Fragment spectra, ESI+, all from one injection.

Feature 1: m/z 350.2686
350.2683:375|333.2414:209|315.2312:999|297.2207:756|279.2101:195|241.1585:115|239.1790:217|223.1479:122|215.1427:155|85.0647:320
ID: The ion is C21H36NO3+. Likely class: Steroids and steroid derivatives. Estimated probability 0.99. It comes off at 6.2 min.
Peaks: m/z 85.0647 C5H9O+ | m/z 239.1790 C18H23+ | m/z 279.2101 C21H27+ (loss of H9NO3) | m/z 297.2207 C21H29O+ (loss of 2 H2O + NH3) | m/z 315.2312 C21H31O2+ (loss of H2O + NH3) | m/z 333.2414 C21H33O3+ (loss of NH3) | m/z 350.2683 precursor

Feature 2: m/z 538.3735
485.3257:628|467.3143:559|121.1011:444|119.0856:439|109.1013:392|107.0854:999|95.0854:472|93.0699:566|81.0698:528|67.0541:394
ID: The ion is C30H52NO7+. Another ion of the same compound would help confirm this. Estimated probability 0.98. It comes off at 6.3 min.
Peaks: m/z 67.0541 C5H7+ | m/z 81.0698 C6H9+ | m/z 93.0699 C7H9+ | m/z 95.0854 C7H11+ | m/z 107.0854 C8H11+ | m/z 109.1013 C8H13+ | m/z 119.0856 C9H11+ | m/z 121.1011 C9H13+ | m/z 467.3143 C30H43O4+ (loss of H9NO3) | m/z 485.3257 C30H45O5+ (loss of 2 H2O + NH3)

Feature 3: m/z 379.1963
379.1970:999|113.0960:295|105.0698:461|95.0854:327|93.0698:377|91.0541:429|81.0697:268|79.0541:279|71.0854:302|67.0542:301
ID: Best formula C17H30O9 as [M+H]+; not identified further. It comes off at 6.3 min.
Peaks: m/z 67.0542 C5H7+ | m/z 71.0854 C5H11+ | m/z 79.0541 C6H7+ | m/z 81.0697 C6H9+ | m/z 91.0541 C7H7+ | m/z 93.0698 C7H9+ | m/z 95.0854 C7H11+ | m/z 105.0698 C8H9+ | m/z 113.0960 C7H13O+ | m/z 379.1970 precursor

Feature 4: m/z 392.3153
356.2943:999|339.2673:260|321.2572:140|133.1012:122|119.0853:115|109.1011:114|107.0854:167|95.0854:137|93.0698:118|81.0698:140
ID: The ion is C24H42NO3+. Likely class: Steroids and steroid derivatives. Estimated probability 0.93. It comes off at 6.3 min.
Peaks: m/z 81.0698 C6H9+ | m/z 93.0698 C7H9+ | m/z 95.0854 C7H11+ | m/z 107.0854 C8H11+ | m/z 109.1011 C8H13+ | m/z 119.0853 C9H11+ | m/z 133.1012 C10H13+ | m/z 321.2572 C24H33+ (loss of H9NO3) | m/z 339.2673 C24H35O+ (loss of 2 H2O + NH3) | m/z 356.2943 C24H38NO+ (loss of 2 H2O)

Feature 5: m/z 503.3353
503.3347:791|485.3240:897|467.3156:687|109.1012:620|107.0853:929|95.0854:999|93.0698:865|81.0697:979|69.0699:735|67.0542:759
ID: The ion is C30H47O6+. Estimated probability 0.99. It comes off at 6.3 min.
Peaks: m/z 67.0542 C5H7+ | m/z 69.0699 C5H9+ | m/z 81.0697 C6H9+ | m/z 93.0698 C7H9+ | m/z 95.0854 C7H11+ | m/z 107.0853 C8H11+ | m/z 109.1012 C8H13+ | m/z 467.3156 C30H43O4+ (loss of 2 H2O) | m/z 485.3240 C30H45O5+ (loss of H2O) | m/z 503.3347 precursor

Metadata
Source: Mus musculus
Instrument: Q Exactive
Project: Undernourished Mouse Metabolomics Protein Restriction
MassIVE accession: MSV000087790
